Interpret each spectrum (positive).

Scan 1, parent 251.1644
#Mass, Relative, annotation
99.0441, 57, C5H7O2+
105.0699, 37, C8H9+
107.0856, 39, C8H11+
109.0649, 45, C7H9O+
119.0857, 37, C9H11+
133.1013, 55, C10H13+
147.1170, 41, C11H15+
159.1169, 55, C12H15+
173.1327, 76, C13H17+
175.1119, 45, C12H15O+
191.1431, 39, C13H19O+
201.1639, 46, 
233.1540, 100, C15H21O2+
251.1649, 69, C15H23O3+ precursor
Interpretation: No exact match. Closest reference: Walleminone, C=C1CC(O)C(O)C(C)C(=O)CC2C1CC2(C)C ([M+H-H2O]+ 235.1693), shifted by +15.9949 (+O). Ion formula C15H23O3+. Treat the relationship as a lead only. tR 8.8 min.

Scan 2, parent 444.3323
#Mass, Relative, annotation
85.0649, 71, C5H9O+
95.0856, 28, C7H11+
97.0648, 21, C6H9O+
115.0754, 92, C6H11O2+
119.0856, 23, C9H11+
121.1012, 33, 
123.1168, 26, C9H15+
133.1012, 18, C10H13+
147.1169, 27, C11H15+
161.1326, 100, C12H17+
191.1795, 21, C14H23+
201.1639, 27, C15H21+
219.1745, 87, C15H23O+
237.1851, 21, C15H25O2+
Interpretation: Likely formula C24H42O6 ([M+NH4]+, ion C24H46NO6+). (p = 0.98). tR 8.8 min.

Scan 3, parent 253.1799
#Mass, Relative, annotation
81.0337, 42, 
85.0285, 31, 
93.0699, 33, C7H9+
95.0491, 100, C6H7O+
107.0855, 36, C8H11+
119.0855, 73, C9H11+
121.1012, 81, 
127.0754, 92, 
145.1012, 93, 
149.0962, 47, C10H13O+
161.1325, 38, C12H17+
163.1118, 45, C11H15O+
185.1325, 50, C14H17+
203.1431, 51, C14H19O+
Interpretation: Level 3: related to the [M+H-H2O]+ ion of Dihydroartemisinin, CC1CCC2C(C)C(O)OC3OC4(C)CCC1C32OO4, with +H2 -O (-13.9793 Da). That gives C15H25O3+. The link is tentative. tR 8.9 min.

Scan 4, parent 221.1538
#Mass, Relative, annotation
81.0337, 83, C5H5O+
85.0286, 48, C4H5O2+
95.0492, 47, C6H7O+
105.0700, 47, C8H9+
107.0856, 41, C8H11+
119.0856, 69, C9H11+
121.1012, 68, 
145.1013, 70, C11H13+
161.0963, 57, C11H13O+
161.1326, 76, C12H17+
163.1119, 66, C11H15O+
185.1326, 72, C14H17+
203.1432, 77, C14H19O+
221.1538, 100, C14H21O2+ precursor
Interpretation: Composition C14H21O2+; not identified further. (p = 1.00). tR 8.9 min.

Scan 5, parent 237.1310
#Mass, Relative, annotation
149.0420, 39, C9H9S+
150.0498, 9, C9H10S+•
157.1012, 7, C12H13+
163.0576, 35, C10H11S+
165.0733, 16, C10H13S+
165.1274, 6, C11H17O+
171.1168, 6, C13H15+
177.0732, 70, C11H13S+
186.1403, 42, C14H18+•
190.0810, 14, C12H14S+•
191.0888, 50, C12H15S+
219.1202, 20, C14H19S+
219.1743, 7, 
237.1307, 100, C14H21OS+ precursor
Interpretation: Composition C14H21OS+; not identified further. (p = 0.99). tR 8.9 min.

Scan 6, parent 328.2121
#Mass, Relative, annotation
81.0700, 3, 
93.0700, 9, C7H9+
95.0492, 3, 
95.0856, 6, C7H11+
99.0441, 100, C5H7O2+
109.0649, 3, 
111.0804, 4, 
123.0804, 4, 
137.0963, 3, 
165.0912, 5, C10H13O2+
183.1018, 7, C10H15O3+
229.1071, 12, C11H17O5+
293.1741, 9, C17H25O4+
311.1859, 16, C17H27O5+
Interpretation: Likely formula C17H26O5 ([M+NH4]+, ion C17H30NO5+). (p = 0.94). tR 9.0 min.

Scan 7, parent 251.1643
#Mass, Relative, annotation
95.0856, 29, C7H11+
105.0699, 31, C8H9+
107.0856, 37, C8H11+
109.0649, 37, C7H9O+
119.0856, 40, C9H11+
133.1012, 28, C10H13+
145.1013, 55, C11H13+
147.1169, 33, C11H15+
149.0963, 32, C10H13O+
159.1171, 52, C12H15+
173.1327, 100, C13H17+
201.1639, 92, 
233.1543, 59, C15H21O2+
251.1651, 70, C15H23O3+ precursor
Interpretation: Composition C15H23O3+; not identified further. (p = 1.00). tR 9.0 min.

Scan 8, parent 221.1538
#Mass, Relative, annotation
81.0337, 5, C5H5O+
95.0492, 100, C6H7O+
105.0699, 4, 
119.0856, 7, C9H11+
121.1012, 6, 
145.1012, 6, C11H13+
147.0805, 4, 
159.1169, 4, 
161.1326, 6, C12H17+
163.1118, 6, C11H15O+
177.1274, 5, C12H17O+
185.1325, 9, C14H17+
203.1432, 10, C14H19O+
221.1537, 13, C14H21O2+ precursor
Interpretation: Composition C14H21O2+; not identified further. (p = 1.00). tR 9.0 min.

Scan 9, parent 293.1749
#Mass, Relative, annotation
81.0701, 43, C6H9+
85.0286, 21, C4H5O2+
95.0856, 22, C7H11+
99.0442, 50, C5H7O2+
109.0649, 56, C7H9O+
123.0805, 49, 
133.1012, 25, C10H13+
137.0962, 43, C9H13O+
165.0912, 55, C10H13O2+
183.1017, 100, C10H15O3+
229.1066, 29, 
275.1646, 22, C17H23O3+
275.2009, 20, 
293.1745, 23, C17H25O4+ precursor
Interpretation: Composition C17H25O4+; not identified further. (p = 0.98). tR 9.0 min.

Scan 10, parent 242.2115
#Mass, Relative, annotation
81.0701, 4, C6H9+
83.0857, 3, 
85.0649, 38, C5H9O+
95.0856, 8, C7H11+
97.1012, 5, C7H13+
107.0856, 2, 
109.1013, 4, C8H13+
113.0597, 24, C6H9O2+
123.1169, 3, 
130.1591, 100, C8H20N+
133.1013, 2, 
189.1639, 5, C14H21+
207.1745, 3, 
242.2116, 37, C14H28NO2+ precursor
Interpretation: Likely formula C14H27NO2 ([M+H]+, ion C14H28NO2+). (p = 0.90). tR 9.2 min.

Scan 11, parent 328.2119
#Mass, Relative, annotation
93.0699, 11, C7H9+
95.0856, 5, C7H11+
99.0441, 100, C5H7O2+
107.0856, 7, C8H11+
143.1067, 4, C8H15O2+
149.0961, 10, C10H13O+
165.0911, 5, C10H13O2+
201.1638, 7, C15H21+
229.1590, 16, C16H21O+
247.1695, 10, C16H23O2+
257.1544, 6, C17H21O2+
275.1644, 28, C17H23O3+
293.1756, 21, C17H25O4+
311.1859, 25, C17H27O5+
Interpretation: Likely formula C17H26O5 ([M+NH4]+, ion C17H30NO5+). (p = 0.98). tR 9.2 min.

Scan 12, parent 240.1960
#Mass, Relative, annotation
111.0441, 98, C6H7O2+
128.1434, 8, C8H18N+
130.1591, 100, C8H20N+
240.1959, 76, C14H26NO2+ precursor
Interpretation: Likely formula C14H25NO2 ([M+H]+, ion C14H26NO2+). (p = 0.92). tR 9.3 min.
Ranked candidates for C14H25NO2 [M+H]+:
- [5-[(octylamino)methyl]furan-2-yl]methanol, CCCCCCCCNCc1ccc(CO)o1: 0.45
- [5-[(dibutylamino)methyl]furan-2-yl]methanol, CCCCN(CCCC)Cc1ccc(CO)o1: 0.24
- [5-[[bis(2-methylpropyl)amino]methyl]furan-2-yl]methanol, CC(C)CN(Cc1ccc(CO)o1)CC(C)C: 0.04
- something else: 0.27

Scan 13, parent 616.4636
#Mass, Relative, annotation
81.0701, 2, 
87.0442, 2, 
97.0648, 4, 
99.0804, 6, C6H11O+
101.0962, 5, C6H13O+
115.0754, 23, C6H11O2+
117.0911, 100, C6H13O2+
157.1225, 4, 
159.1379, 2, 
175.1330, 47, C9H19O3+
233.1749, 20, C12H25O4+
251.1857, 2, 
291.2169, 6, C15H31O5+
599.4376, 3, 
Interpretation: PPG (10), CC(O)COC(C)COC(C)COC(C)COC(C)COC(C)COC(C)COC(C)COC(C)COC(C)CO or a close isomer (C30H62O11, [M+NH4]+). Class: Organooxygen compounds. (p = 0.95). tR 9.3 min.
Ranked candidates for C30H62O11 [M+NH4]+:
- PPG (10), CC(O)COC(C)COC(C)COC(C)COC(C)COC(C)COC(C)COC(C)COC(C)COC(C)CO: 0.48
- CC(O)COC(C)COC(C)COC(C)COC(C)COCC(C)OCC(C)OCC(C)OCC(C)OCC(C)O: 0.10
- something else: 0.42

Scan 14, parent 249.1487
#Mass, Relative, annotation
111.0441, 100, C6H7O2+
145.1013, 12, C11H13+
157.1014, 10, C12H13+
161.0962, 10, C11H13O+
171.1170, 10, C13H15+
173.0963, 10, C12H13O+
175.0578, 12, 
189.0737, 9, 
189.1275, 20, C13H17O+
203.1432, 19, C14H19O+
213.1276, 18, C15H17O+
231.1384, 31, C15H19O2+
231.1734, 10, 
249.1488, 64, C15H21O3+ precursor
Interpretation: Composition C15H21O3+; not identified further. (p = 1.00). tR 9.3 min.

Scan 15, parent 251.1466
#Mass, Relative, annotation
163.0575, 34, C10H11S+
164.0653, 11, C10H12S+•
171.1168, 8, C13H15+
172.1246, 3, 
177.0732, 32, C11H13S+
179.0888, 23, C11H15S+
185.1324, 5, C14H17+
189.0731, 6, C12H13S+
191.0888, 32, C12H15S+
200.1558, 39, C15H20+•
204.0967, 19, C13H16S+•
205.1044, 44, C13H17S+
233.1358, 9, C15H21S+
251.1463, 100, C15H23OS+ precursor
Interpretation: Best ion formula, uncertain: C15H23OS+. (p = 0.87). tR 9.4 min.

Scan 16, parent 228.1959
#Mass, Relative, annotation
81.0700, 39, C6H9+
83.0856, 33, C6H11+
93.0699, 12, C7H9+
95.0855, 100, C7H11+
97.1011, 26, C7H13+
109.1012, 64, C8H13+
111.0804, 11, C7H11O+
119.0855, 18, C9H11+
133.1011, 21, C10H13+
147.1167, 12, C11H15+
151.1481, 10, C11H19+
175.1481, 64, C13H19+
193.1586, 27, C13H21O+
228.1958, 11, C13H26NO2+ precursor
Interpretation: Composition C13H26NO2+; not identified further. (p = 1.00). tR 9.4 min.

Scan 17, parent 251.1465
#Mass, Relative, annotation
149.0420, 3, C9H9S+
163.0577, 34, C10H11S+
164.0655, 10, C10H12S+•
171.1169, 6, C13H15+
177.0733, 28, C11H13S+
179.0890, 21, C11H15S+
185.1325, 4, C14H17+
189.0733, 5, C12H13S+
191.0890, 33, C12H15S+
200.1560, 34, C15H20+•
204.0968, 16, C13H16S+•
205.1047, 40, C13H17S+
233.1360, 8, C15H21S+
251.1466, 100, C15H23OS+ precursor
Interpretation: Best ion formula, uncertain: C15H23OS+. (p = 0.87). tR 9.5 min.

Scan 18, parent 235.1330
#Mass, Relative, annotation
107.0855, 10, C8H11+
119.0854, 10, C9H11+
121.1012, 14, 
156.1384, 16, 
157.1419, 50, 
159.1170, 12, C12H15+
161.0598, 12, C10H9O2+
163.1118, 28, C11H15O+
177.1275, 17, C12H17O+
179.0704, 70, C10H11O3+
189.1275, 13, C13H17O+
217.1228, 32, C14H17O2+
217.1582, 17, 
235.1330, 100, C14H19O3+ precursor
Interpretation: Composition C14H19O3+; not identified further. (p = 1.00). tR 9.6 min.

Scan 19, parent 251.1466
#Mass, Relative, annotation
137.0419, 6, C8H9S+
149.0420, 56, C9H9S+
158.1091, 18, C12H14+•
163.0576, 35, C10H11S+
164.0654, 5, 
177.0733, 9, C11H13S+
179.0889, 16, C11H15S+
189.0732, 3, 
191.0889, 81, C12H15S+
200.1559, 11, C15H20+•
204.0967, 5, 
205.1046, 11, C13H17S+
233.1356, 5, C15H21S+
251.1464, 100, C15H23OS+ precursor
Interpretation: Composition C15H23OS+; not identified further. (p = 0.91). tR 9.6 min.

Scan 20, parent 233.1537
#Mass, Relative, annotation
131.0856, 20, C10H11+
133.1012, 29, C10H13+
145.1012, 21, C11H13+
159.1170, 47, C12H15+
161.0962, 87, C11H13O+
171.1170, 17, C13H15+
173.1327, 32, C13H17+
175.1120, 16, C12H15O+
177.1274, 24, C12H17O+
187.1482, 31, C14H19+
189.1275, 100, C13H17O+
191.1432, 27, C13H19O+
215.1433, 30, C15H19O+
233.1540, 72, C15H21O2+ precursor
Interpretation: Composition C15H21O2+; not identified further. (p = 1.00). tR 9.6 min.

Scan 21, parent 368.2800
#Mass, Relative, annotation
81.0701, 7, C6H9+
89.0598, 35, 
95.0856, 25, C7H11+
97.1013, 9, C7H13+
109.1013, 9, C8H13+
123.0806, 5, 
133.0860, 21, 
140.1071, 100, C8H14NO+
154.1228, 37, C9H16NO+
158.1178, 71, C8H16NO2+
172.1334, 24, C9H18NO2+
239.1491, 13, 
350.2843, 7, 
351.2792, 7, 
Interpretation: Composition C21H38NO4+; not identified further. (p = 0.99). tR 9.7 min.

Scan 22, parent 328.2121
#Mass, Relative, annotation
81.0701, 3, 
91.0542, 3, 
93.0699, 11, C7H9+
95.0856, 4, 
98.9842, 3, 
99.0441, 100, C5H7O2+
103.0754, 6, C5H11O2+
104.0787, 3, 
107.0855, 3, 
109.1012, 3, 
111.0805, 3, 
275.2003, 3, 
293.2105, 5, 
311.1861, 14, C17H27O5+
Interpretation: Likely formula C17H26O5 ([M+NH4]+, ion C17H30NO5+). (p = 0.93). tR 9.7 min.

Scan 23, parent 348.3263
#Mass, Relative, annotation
81.0701, 2, C6H9+
91.0543, 28, C7H7+
95.0857, 2, C7H11+
107.0854, 2, C8H11+
109.1012, 3, C8H13+
125.0963, 2, C8H13O+
133.1013, 4, C10H13+
240.2688, 4, C16H34N+
256.2637, 2, C16H34NO+
277.2165, 3, 
313.1797, 2, 
330.3152, 7, C23H40N+
331.1906, 3, 
348.3269, 100, C23H42NO+ precursor
Interpretation: Composition C23H42NO+; not identified further. (p = 0.99). tR 9.7 min.

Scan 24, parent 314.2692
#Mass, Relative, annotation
81.0701, 53, C6H9+
95.0856, 78, C7H11+
109.1012, 58, C8H13+
121.1012, 48, 
123.1169, 26, C9H15+
139.1118, 25, C9H15O+
141.0911, 23, C8H13O2+
141.1274, 61, C9H17O+
156.1384, 33, C9H18NO+
158.1177, 100, C8H16NO2+
159.1018, 50, C8H15O3+
279.2319, 75, C18H31O2+
296.2574, 61, 
296.2937, 62, 
Interpretation: Likely formula C18H35NO3 ([M+H]+, ion C18H36NO3+). (p = 0.78). tR 9.7 min.

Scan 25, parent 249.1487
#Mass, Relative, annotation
81.0701, 35, C6H9+
105.0699, 30, C8H9+
107.0855, 81, C8H11+
119.0856, 24, C9H11+
125.0598, 22, C7H9O2+
125.0962, 46, C8H13O+
133.1012, 22, C10H13+
137.0598, 17, C8H9O2+
161.0962, 17, C11H13O+
175.1482, 40, C13H19+
179.1067, 22, C11H15O2+
203.1432, 69, C14H19O+
231.1382, 19, C15H19O2+
249.1489, 100, C15H21O3+ precursor
Interpretation: Composition C15H21O3+; not identified further. (p = 1.00). tR 9.7 min.

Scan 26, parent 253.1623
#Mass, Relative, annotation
95.0855, 26, C7H11+
101.0420, 100, C5H9S+
107.0855, 47, C8H11+
119.0856, 26, C9H11+
121.1012, 46, 
133.1012, 29, C10H13+
135.1168, 22, C10H15+
147.1169, 43, C11H15+
149.1326, 33, C11H17+
161.1326, 20, C12H17+
177.1638, 24, C13H21+
203.1795, 97, C15H23+
204.1873, 31, C15H24+•
253.1622, 88, C15H25OS+ precursor
Interpretation: Best ion formula, uncertain: C15H25OS+. (p = 0.75). tR 9.8 min.

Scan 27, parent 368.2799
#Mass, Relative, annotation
81.0701, 21, C6H9+
93.0700, 19, C7H9+
95.0856, 24, C7H11+
107.0856, 18, C8H11+
109.1013, 24, C8H13+
119.0856, 19, C9H11+
123.0805, 17, 
154.1228, 78, C9H16NO+
172.1333, 63, C9H18NO2+
300.2326, 27, C20H30NO+
301.2161, 28, C20H29O2+
318.2432, 84, C20H32NO2+
336.2538, 100, C20H34NO3+
350.2855, 26, 
Interpretation: Composition C21H38NO4+; not identified further. (p = 0.99). tR 9.8 min.

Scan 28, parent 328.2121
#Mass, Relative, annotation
93.0699, 16, C7H9+
95.0856, 7, C7H11+
99.0441, 100, C5H7O2+
109.1012, 6, C8H13+
191.1066, 5, 
199.0602, 19, C9H11O5+
209.1173, 17, C12H17O3+
237.1117, 5, 
255.1228, 17, C13H19O5+
265.1801, 38, C16H25O3+
293.1483, 6, 
293.2118, 6, 
311.1863, 58, C17H27O5+
328.2169, 11, 
Interpretation: Likely formula C17H26O5 ([M+NH4]+, ion C17H30NO5+). (p = 0.95). tR 9.8 min.

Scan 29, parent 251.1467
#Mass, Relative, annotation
133.1012, 7, C10H13+
145.1012, 8, C11H13+
159.1169, 11, C12H15+
163.0577, 30, C10H11S+
164.0654, 8, C10H12S+•
177.0734, 25, C11H13S+
179.0891, 18, C11H15S+
191.0890, 31, C12H15S+
200.1560, 30, C15H20+•
201.1638, 10, C15H21+
204.0969, 13, C13H16S+•
205.1046, 33, C13H17S+
233.1353, 8, C15H21S+
251.1461, 100, C15H23OS+ precursor
Interpretation: Best ion formula, uncertain: C15H23OS+. (p = 0.76). tR 9.8 min.

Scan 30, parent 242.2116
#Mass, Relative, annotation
81.0701, 60, C6H9+
83.0857, 45, C6H11+
95.0856, 100, C7H11+
97.1012, 67, C7H13+
107.0855, 22, C8H11+
109.1012, 70, C8H13+
111.1169, 18, C8H15+
121.1012, 20, 
123.1168, 36, C9H15+
133.1012, 32, C10H13+
147.1169, 19, C11H15+
189.1638, 85, C14H21+
207.1745, 42, C14H23O+
242.2119, 27, C14H28NO2+ precursor
Interpretation: Composition C14H28NO2+; not identified further. (p = 1.00). tR 9.9 min.

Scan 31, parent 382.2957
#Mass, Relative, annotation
81.0701, 4, 
95.0856, 7, C7H11+
107.0856, 4, C8H11+
109.1013, 12, C8H13+
119.0857, 4, 
137.0962, 5, C9H13O+
154.1227, 100, C9H16NO+
168.1384, 7, C10H18NO+
172.1333, 81, C9H18NO2+
182.1540, 3, 
186.1491, 6, C10H20NO2+
210.1855, 5, C13H24NO+
236.1726, 4, 
364.2904, 7, 
Interpretation: Composition C22H40NO4+; not identified further. (p = 0.99). tR 9.9 min.

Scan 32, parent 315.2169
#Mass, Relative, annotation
81.0701, 32, C6H9+
85.0649, 36, C5H9O+
95.0492, 30, C6H7O+
95.0856, 38, C7H11+
107.0856, 29, C8H11+
109.1012, 26, C8H13+
113.0597, 68, C6H9O2+
127.0754, 100, C7H11O2+
135.1169, 61, C10H15+
142.0864, 23, 
153.1275, 74, C10H17O+
171.1380, 24, C10H19O2+
297.1852, 27, 
297.2987, 22, 
Interpretation: Composition C17H31O5+; not identified further. (p = 0.96). tR 9.9 min.

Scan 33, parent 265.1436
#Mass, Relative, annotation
79.0545, 11, C6H7+
107.0492, 58, C7H7O+
121.1012, 6, 
145.1013, 7, C11H13+
149.0598, 6, C9H9O2+
159.0443, 11, 
159.1170, 12, C12H15+
173.0964, 5, C12H13O+
177.0548, 76, C10H9O3+
187.1118, 16, C13H15O+
205.1224, 40, C13H17O2+
215.1069, 12, C14H15O2+
233.1174, 40, C14H17O3+
265.1428, 100, C15H21O4+ precursor
Interpretation: Composition C15H21O4+; not identified further. (p = 1.00). tR 9.9 min.

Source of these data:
Source given for the study: environmental samples
Mass spectrometer: Q Exactive
Study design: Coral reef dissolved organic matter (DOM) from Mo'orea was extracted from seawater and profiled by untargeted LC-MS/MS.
Material: seawater DOM (PPL extract)
Method: Q Exactive LC-MS/MS, PPL extract
Setting: coral reef, Mo'orea
Dataset: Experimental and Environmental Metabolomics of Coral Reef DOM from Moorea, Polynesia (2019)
